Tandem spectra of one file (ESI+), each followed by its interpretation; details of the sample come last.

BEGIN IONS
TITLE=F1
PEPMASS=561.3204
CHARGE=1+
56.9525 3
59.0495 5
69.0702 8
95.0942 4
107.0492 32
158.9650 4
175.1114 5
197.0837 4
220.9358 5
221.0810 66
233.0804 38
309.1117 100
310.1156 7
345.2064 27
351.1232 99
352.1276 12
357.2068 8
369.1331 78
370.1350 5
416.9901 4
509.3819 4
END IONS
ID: Ion C35H45O6+, likely [M+H]+ of C35H44O6; structure open. Likely class: Phenylpropanoic acids. RT 15.5 min.
Fragment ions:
  m/z 369.1331 C21H21O6+ (loss of C14H24)
  m/z 357.2068 C22H29O4+
  m/z 351.1232 C21H19O5+
  m/z 345.2064 C21H29O4+
  m/z 309.1117 C19H17O4+
  m/z 233.0804 C13H13O4+
  m/z 221.0810 C12H13O4+
  m/z 175.1114 C12H15O+
  m/z 107.0492 C7H7O+
  m/z 69.0702 C5H9+
  m/z 59.0495 C3H7O+
Ranked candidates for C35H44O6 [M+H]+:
  Brasiliensophyllic acid b, C=C(C)C1CC(CC2(CC=C(C)C)C(=O)C3=C(OC(C)C(C)C3=O)C(C(CC(=O)O)c3ccccc3)=C2O)C1(C)C (0.29)
  C=C(C)C(CC=C(C)C)CC1(CC=C(C)C)C(=O)C(C(CC(=O)O)c2ccccc2)=C(O)C2=C1OC(C)C(C)C2=O (0.22)
  not listed (0.49)

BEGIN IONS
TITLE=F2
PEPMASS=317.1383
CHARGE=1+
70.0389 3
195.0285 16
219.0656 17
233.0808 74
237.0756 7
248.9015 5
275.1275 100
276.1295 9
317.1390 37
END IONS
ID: The ion is C18H21O5+. RT 15.9 min.
Fragment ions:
  m/z 317.1390 C18H21O5+ precursor
  m/z 275.1275 C16H19O4+ (loss of C2H2O)
  m/z 237.0756 C12H13O5+ (loss of C6H8)
  m/z 233.0808 C13H13O4+ (loss of C5H8O)
  m/z 219.0656 C12H11O4+ (loss of C6H10O)
  m/z 195.0285 C9H7O5+ (loss of C9H14)

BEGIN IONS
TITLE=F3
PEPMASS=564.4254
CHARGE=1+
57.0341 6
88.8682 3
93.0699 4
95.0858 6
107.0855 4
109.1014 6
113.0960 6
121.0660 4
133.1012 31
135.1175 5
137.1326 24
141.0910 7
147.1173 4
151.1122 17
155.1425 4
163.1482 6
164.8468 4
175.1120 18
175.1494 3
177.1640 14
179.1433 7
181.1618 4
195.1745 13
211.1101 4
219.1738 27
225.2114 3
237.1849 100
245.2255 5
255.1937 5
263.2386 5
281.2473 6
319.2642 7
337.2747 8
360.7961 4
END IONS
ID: The ion is C33H58NO6+. RT 15.7 min.
Fragment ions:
  m/z 337.2747 C21H37O3+
  m/z 319.2642 C21H35O2+
  m/z 281.2473 C18H33O2+
  m/z 245.2255 C18H29+
  m/z 237.1849 C15H25O2+
  m/z 219.1738 C15H23O+
  m/z 195.1745 C13H23O+
  m/z 179.1433 C12H19O+
  m/z 177.1640 C13H21+
  m/z 175.1120 C12H15O+
  m/z 163.1482 C12H19+
  m/z 151.1122 C10H15O+
  m/z 147.1173 C11H15+
  m/z 141.0910 C8H13O2+
  m/z 137.1326 C10H17+
  m/z 135.1175 C10H15+
  m/z 133.1012 C10H13+
  m/z 113.0960 C7H13O+
  m/z 109.1014 C8H13+
  m/z 95.0858 C7H11+
  m/z 57.0341 C3H5O+

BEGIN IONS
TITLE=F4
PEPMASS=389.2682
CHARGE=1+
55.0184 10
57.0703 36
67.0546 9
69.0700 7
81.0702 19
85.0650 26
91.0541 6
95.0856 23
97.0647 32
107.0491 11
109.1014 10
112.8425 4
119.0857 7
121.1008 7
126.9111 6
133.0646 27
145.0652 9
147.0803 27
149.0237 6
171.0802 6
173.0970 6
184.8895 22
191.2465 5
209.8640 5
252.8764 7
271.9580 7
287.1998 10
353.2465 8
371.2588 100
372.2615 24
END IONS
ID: The ion is C24H37O4+. RT 15.9 min.
Fragment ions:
  m/z 371.2588 C24H35O3+ (loss of H2O)
  m/z 353.2465 C24H33O2+ (loss of 2 H2O)
  m/z 287.1998 C19H27O2+ (loss of C5H10O2)
  m/z 173.0970 C12H13O+
  m/z 171.0802 C12H11O+
  m/z 149.0237 C8H5O3+
  m/z 147.0803 C10H11O+
  m/z 145.0652 C10H9O+
  m/z 133.0646 C9H9O+
  m/z 121.1008 C9H13+
  m/z 119.0857 C9H11+
  m/z 109.1014 C8H13+
  m/z 107.0491 C7H7O+
  m/z 97.0647 C6H9O+
  m/z 95.0856 C7H11+
  m/z 91.0541 C7H7+
  m/z 85.0650 C5H9O+
  m/z 81.0702 C6H9+
  m/z 69.0700 C5H9+
  m/z 67.0546 C5H7+
  m/z 57.0703 C4H9+
  m/z 55.0184 C3H3O+

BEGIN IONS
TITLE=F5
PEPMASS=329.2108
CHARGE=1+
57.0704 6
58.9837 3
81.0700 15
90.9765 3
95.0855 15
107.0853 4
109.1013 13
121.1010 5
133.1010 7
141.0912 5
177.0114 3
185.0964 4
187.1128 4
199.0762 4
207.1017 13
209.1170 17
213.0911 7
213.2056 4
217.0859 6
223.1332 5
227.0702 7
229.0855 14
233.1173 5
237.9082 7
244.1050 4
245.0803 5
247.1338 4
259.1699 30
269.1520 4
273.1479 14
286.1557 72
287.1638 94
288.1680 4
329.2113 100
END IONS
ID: The ion is C21H29O3+. RT 15.4 min.
Fragment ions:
  m/z 329.2113 C21H29O3+ precursor
  m/z 287.1638 C18H23O3+ (loss of C3H6)
  m/z 286.1557 C18H22O3+•
  m/z 273.1479 C17H21O3+ (loss of C4H8)
  m/z 259.1699 C17H23O2+ (loss of C4H6O)
  m/z 247.1338 C15H19O3+ (loss of C6H10)
  m/z 233.1173 C14H17O3+ (loss of C7H12)
  m/z 229.0855 C14H13O3+ (loss of C7H16)
  m/z 223.1332 C13H19O3+ (loss of C8H10)
  m/z 217.0859 C13H13O3+ (loss of C8H16)
  m/z 213.0911 C14H13O2+ (loss of C7H16O)
  m/z 209.1170 C12H17O3+ (loss of C9H12)
  m/z 207.1017 C12H15O3+ (loss of C9H14)
  m/z 199.0762 C13H11O2+ (loss of C8H18O)
  m/z 185.0964 C13H13O+ (loss of C8H16O2)
  m/z 141.0912 C8H13O2+ (loss of C13H16O)
  m/z 133.1010 C10H13+ (loss of C11H16O3)
  m/z 121.1010 C9H13+
  m/z 109.1013 C8H13+
  m/z 107.0853 C8H11+
  m/z 95.0855 C7H11+
  m/z 81.0700 C6H9+
  m/z 57.0704 C4H9+
Ranked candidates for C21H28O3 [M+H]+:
  C=C(C)C1CCC(C)=CC1C1=C(O)C(=O)C(CCCCC)=CC1=O (0.20)
  CCCCCc1cc(O)c2c(c1O)OC(C)(C)C1=C2C=C(C)CC1 (in silico) (0.06)
  not listed (0.74)

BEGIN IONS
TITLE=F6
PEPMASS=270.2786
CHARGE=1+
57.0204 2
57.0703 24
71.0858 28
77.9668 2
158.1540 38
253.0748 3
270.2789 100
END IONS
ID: Ion C17H36NO+, likely [M+H]+ of C17H35NO; structure open. RT 15.8 min.
Fragment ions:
  m/z 270.2789 C17H36NO+ precursor
  m/z 158.1540 C9H20NO+ (loss of C8H16)
  m/z 71.0858 C5H11+ (loss of C12H25NO)
  m/z 57.0703 C4H9+
Ranked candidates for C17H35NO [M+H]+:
  N,N-bis(2-ethylhexyl)formamide, CCCCC(CC)CN(C=O)CC(CC)CCCC (0.28)
  N,N-dioctylformamide, CCCCCCCCN(C=O)CCCCCCCC (0.06)
  N-octylnonanamide, CCCCCCCCNC(=O)CCCCCCCC (0.04)
  not listed (0.62)

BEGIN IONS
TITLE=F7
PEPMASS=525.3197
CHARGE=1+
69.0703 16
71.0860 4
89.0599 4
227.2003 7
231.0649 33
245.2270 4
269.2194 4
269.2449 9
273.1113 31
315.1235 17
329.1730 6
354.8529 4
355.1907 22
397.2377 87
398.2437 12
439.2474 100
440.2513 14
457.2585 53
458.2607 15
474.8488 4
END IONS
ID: Ion C32H45O6+, likely [M+H]+ of C32H44O6; structure open. RT 15.5 min.
Fragment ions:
  m/z 457.2585 C27H37O6+ (loss of C5H8)
  m/z 439.2474 C27H35O5+ (loss of C5H10O)
  m/z 397.2377 C25H33O4+ (loss of C7H12O2)
  m/z 355.1907 C22H27O4+ (loss of C10H18O2)
  m/z 315.1235 C18H19O5+
  m/z 273.1113 C16H17O4+
  m/z 231.0649 C13H11O4+
  m/z 227.2003 C14H27O2+
  m/z 71.0860 C5H11+
  m/z 69.0703 C5H9+

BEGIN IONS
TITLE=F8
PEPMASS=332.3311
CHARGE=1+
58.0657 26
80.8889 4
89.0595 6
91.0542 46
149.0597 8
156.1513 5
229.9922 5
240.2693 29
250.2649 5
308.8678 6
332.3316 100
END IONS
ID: Benzyl-dimethyl-tetradecylammonium, CCCCCCCCCCCCCC[N+](C)(C)Cc1ccccc1 or a close isomer (C23H42N, [M]+). RT 15.4 min.
Fragment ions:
  m/z 332.3316 C23H42N+ precursor
  m/z 240.2693 C16H34N+ (loss of C7H8)
  m/z 91.0542 C7H7+
  m/z 58.0657 C3H8N+
Ranked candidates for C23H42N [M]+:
  Benzyl-dimethyl-tetradecylammonium, CCCCCCCCCCCCCC[N+](C)(C)Cc1ccccc1 (0.93)
  not listed (0.07)

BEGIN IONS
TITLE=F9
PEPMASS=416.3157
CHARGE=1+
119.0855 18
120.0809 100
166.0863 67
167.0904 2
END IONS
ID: Lipid FA 17:1 amide of phenylalanine (C26H41NO3, [M+H]+), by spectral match. Compound class: N-acyl amide. RT 15.9 min.
Fragment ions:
  m/z 166.0863 C9H12NO2+
  m/z 120.0809 C8H10N+
  m/z 119.0855 C9H11+

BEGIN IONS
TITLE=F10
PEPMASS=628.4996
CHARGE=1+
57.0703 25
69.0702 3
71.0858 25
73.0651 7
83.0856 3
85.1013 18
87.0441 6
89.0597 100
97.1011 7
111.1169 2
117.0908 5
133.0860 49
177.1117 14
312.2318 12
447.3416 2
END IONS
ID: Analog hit: Polidocanol | CCCCCCCCCCCCOCCOCCOCCOCCOCCOCCOCCOCCOCCO | [M+NH4]+ | delta +28.0313 | +C2H4. That gives C32H66O10 ([M+NH4]+). Probably C2H4 more (chain two carbons longer, or two methyls); the site is not known. Treat the relationship as a lead only. RT 15.4 min.
Fragment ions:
  m/z 177.1117 C8H17O4+
  m/z 133.0860 C6H13O3+
  m/z 117.0908 C6H13O2+
  m/z 111.1169 C8H15+
  m/z 97.1011 C7H13+
  m/z 89.0597 C4H9O2+
  m/z 87.0441 C4H7O2+
  m/z 85.1013 C6H13+
  m/z 83.0856 C6H11+
  m/z 73.0651 C4H9O+
  m/z 71.0858 C5H11+
  m/z 69.0702 C5H9+
  m/z 57.0703 C4H9+

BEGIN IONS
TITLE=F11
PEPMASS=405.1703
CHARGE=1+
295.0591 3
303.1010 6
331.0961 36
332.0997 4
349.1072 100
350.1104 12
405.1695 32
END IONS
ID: [M+H]+, C25H24O5, CC(C)=CCc1c2c(c3occ(-c4ccc(O)cc4)c(=O)c3c1O)C=CC(C)(C)O2, osajin [level 2]. RT 15.3 min.
Fragment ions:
  m/z 405.1695 C25H25O5+ precursor
  m/z 349.1072 C21H17O5+ (loss of C4H8)
  m/z 331.0961 C21H15O4+ (loss of C4H10O)
  m/z 303.1010 C20H15O3+ (loss of C5H10O2)
  m/z 295.0591 C17H11O5+ (loss of C8H14)

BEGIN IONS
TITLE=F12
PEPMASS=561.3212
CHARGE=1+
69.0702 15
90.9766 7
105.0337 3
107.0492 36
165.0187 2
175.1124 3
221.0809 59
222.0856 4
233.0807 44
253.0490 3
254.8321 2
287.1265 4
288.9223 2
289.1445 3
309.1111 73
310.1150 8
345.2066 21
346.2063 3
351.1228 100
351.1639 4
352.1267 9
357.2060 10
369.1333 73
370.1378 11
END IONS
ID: Ion C35H45O6+, likely [M+H]+ of C35H44O6; structure open. Likely class: Phenylpropanoic acids. RT 15.9 min.
Fragment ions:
  m/z 369.1333 C21H21O6+ (loss of C14H24)
  m/z 357.2060 C22H29O4+
  m/z 351.1228 C21H19O5+
  m/z 345.2066 C21H29O4+
  m/z 309.1111 C19H17O4+
  m/z 233.0807 C13H13O4+
  m/z 221.0809 C12H13O4+
  m/z 107.0492 C7H7O+
  m/z 69.0702 C5H9+
Ranked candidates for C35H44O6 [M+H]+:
  Brasiliensophyllic acid b, C=C(C)C1CC(CC2(CC=C(C)C)C(=O)C3=C(OC(C)C(C)C3=O)C(C(CC(=O)O)c3ccccc3)=C2O)C1(C)C (0.29)
  C=C(C)C(CC=C(C)C)CC1(CC=C(C)C)C(=O)C(C(CC(=O)O)c2ccccc2)=C(O)C2=C1OC(C)C(C)C2=O (0.22)
  not listed (0.49)

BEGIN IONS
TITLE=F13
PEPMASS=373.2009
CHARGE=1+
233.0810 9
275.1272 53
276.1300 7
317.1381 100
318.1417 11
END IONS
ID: Ion C22H29O5+, likely [M+H]+ of C22H28O5; structure open. Likely class: Coumarins and derivatives. RT 15.9 min.
Fragment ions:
  m/z 317.1381 C18H21O5+ (loss of C4H8)
  m/z 275.1272 C16H19O4+ (loss of C6H10O)
  m/z 233.0810 C13H13O4+ (loss of C9H16O)
Ranked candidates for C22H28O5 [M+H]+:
  Mammea B/BA, CCCc1cc(=O)oc2c(C(=O)CC(C)C)c(O)c(CC=C(C)C)c(O)c12 (0.20)
  Dihydrocostatolide, CCCc1cc(=O)oc2c3c(c4c(c12)OC(C)(C)CC4)OC(C)C(C)C3O (0.09)
  Isomammein, CCCc1cc(=O)oc2c(CC=C(C)C)c(O)c(C(=O)CC(C)C)c(O)c12 (0.08)
  CCCC1CC(=O)Oc2c(CC=C(C)C)c(O)c3c(c21)OC(C)C(C)C3=O (0.04)
  not listed (0.59)

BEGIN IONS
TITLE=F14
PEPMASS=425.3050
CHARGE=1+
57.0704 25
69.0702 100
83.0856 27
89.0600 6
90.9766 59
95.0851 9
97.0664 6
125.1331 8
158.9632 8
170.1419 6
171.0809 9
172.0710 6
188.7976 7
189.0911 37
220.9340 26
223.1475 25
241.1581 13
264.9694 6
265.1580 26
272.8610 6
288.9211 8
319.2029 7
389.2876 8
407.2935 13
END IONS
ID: The ion is C28H41O3+. RT 15.7 min.
Fragment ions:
  m/z 407.2935 C28H39O2+ (loss of H2O)
  m/z 265.1580 C19H21O+ (loss of C9H20O2)
  m/z 241.1581 C17H21O+ (loss of C11H20O2)
  m/z 223.1475 C17H19+
  m/z 189.0911 C12H13O2+
  m/z 171.0809 C12H11O+
  m/z 125.1331 C9H17+
  m/z 95.0851 C7H11+
  m/z 83.0856 C6H11+
  m/z 69.0702 C5H9+
  m/z 57.0704 C4H9+

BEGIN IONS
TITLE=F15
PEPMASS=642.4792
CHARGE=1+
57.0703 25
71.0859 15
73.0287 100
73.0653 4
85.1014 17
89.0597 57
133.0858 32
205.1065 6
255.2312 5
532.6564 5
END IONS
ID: Ion C32H68NO11+, likely [M+NH4]+ of C32H64O11; structure open. RT 15.9 min.
Fragment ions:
  m/z 255.2312 C16H31O2+
  m/z 205.1065 C9H17O5+
  m/z 133.0858 C6H13O3+
  m/z 89.0597 C4H9O2+
  m/z 85.1014 C6H13+
  m/z 73.0287 C3H5O2+
  m/z 71.0859 C5H11+
  m/z 57.0703 C4H9+
Ranked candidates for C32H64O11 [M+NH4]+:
  CCCCCCCCCCCCCOCCOCCOCCOCCOCCOCCOCCOCCOCCOC=O (in silico) (0.15)
  CCCCCCCCCCCCCOCCOCCOCCOCCOCCOCCOCCOCCOCCC(=O)O (0.05)
  not listed (0.80)

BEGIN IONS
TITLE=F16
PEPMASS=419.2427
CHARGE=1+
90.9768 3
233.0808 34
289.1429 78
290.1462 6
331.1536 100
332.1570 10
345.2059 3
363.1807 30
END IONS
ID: Ion C24H35O6+, likely [M+H]+ of C24H34O6; structure open. Likely class: Benzopyrans. RT 15.4 min.
Fragment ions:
  m/z 363.1807 C20H27O6+ (loss of C4H8)
  m/z 331.1536 C19H23O5+ (loss of C5H12O)
  m/z 289.1429 C17H21O4+ (loss of C7H14O2)
  m/z 233.0808 C13H13O4+ (loss of C11H22O2)

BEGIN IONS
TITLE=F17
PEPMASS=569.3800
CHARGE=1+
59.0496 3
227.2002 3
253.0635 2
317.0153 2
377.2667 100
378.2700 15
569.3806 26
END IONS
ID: The ion is C33H54NaO6+. This ion alone may not settle the call. RT 15.7 min.
Fragment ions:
  m/z 569.3806 C33H54NaO6+ precursor
  m/z 377.2667 C21H38NaO4+ (loss of C12H16O2)

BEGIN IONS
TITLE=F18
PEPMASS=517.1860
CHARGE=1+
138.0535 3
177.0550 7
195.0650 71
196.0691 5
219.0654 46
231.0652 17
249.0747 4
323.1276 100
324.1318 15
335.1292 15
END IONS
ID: C30H28O8, [M+H]+: CC(=O)c1c(O)c(C)c(O)c(Cc2c(O)c3c(c(C(=O)C=Cc4ccccc4)c2O)OC(C)(C)C=C3)c1O or an isomer (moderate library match). (Diarylheptanoids). RT 15.4 min.
Fragment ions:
  m/z 335.1292 C21H19O4+ (loss of C9H10O4)
  m/z 323.1276 C20H19O4+ (loss of C10H10O4)
  m/z 249.0747 C13H13O5+
  m/z 231.0652 C13H11O4+
  m/z 219.0654 C12H11O4+
  m/z 195.0650 C10H11O4+
  m/z 177.0550 C10H9O3+

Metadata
Instrument: Q-Exactive plus
Preparation in this study: Standard mixtures injected at 5 or 25 uL on Q-Exactive Plus; MS1 resolution 17K or 35K; data-dependent MS2 TOP4 or TOP8.
Dose: concentration level 1
Run type: standard
Material: NIH standard mixture
Method: MS1 resolution 17K, TOP8
Dataset: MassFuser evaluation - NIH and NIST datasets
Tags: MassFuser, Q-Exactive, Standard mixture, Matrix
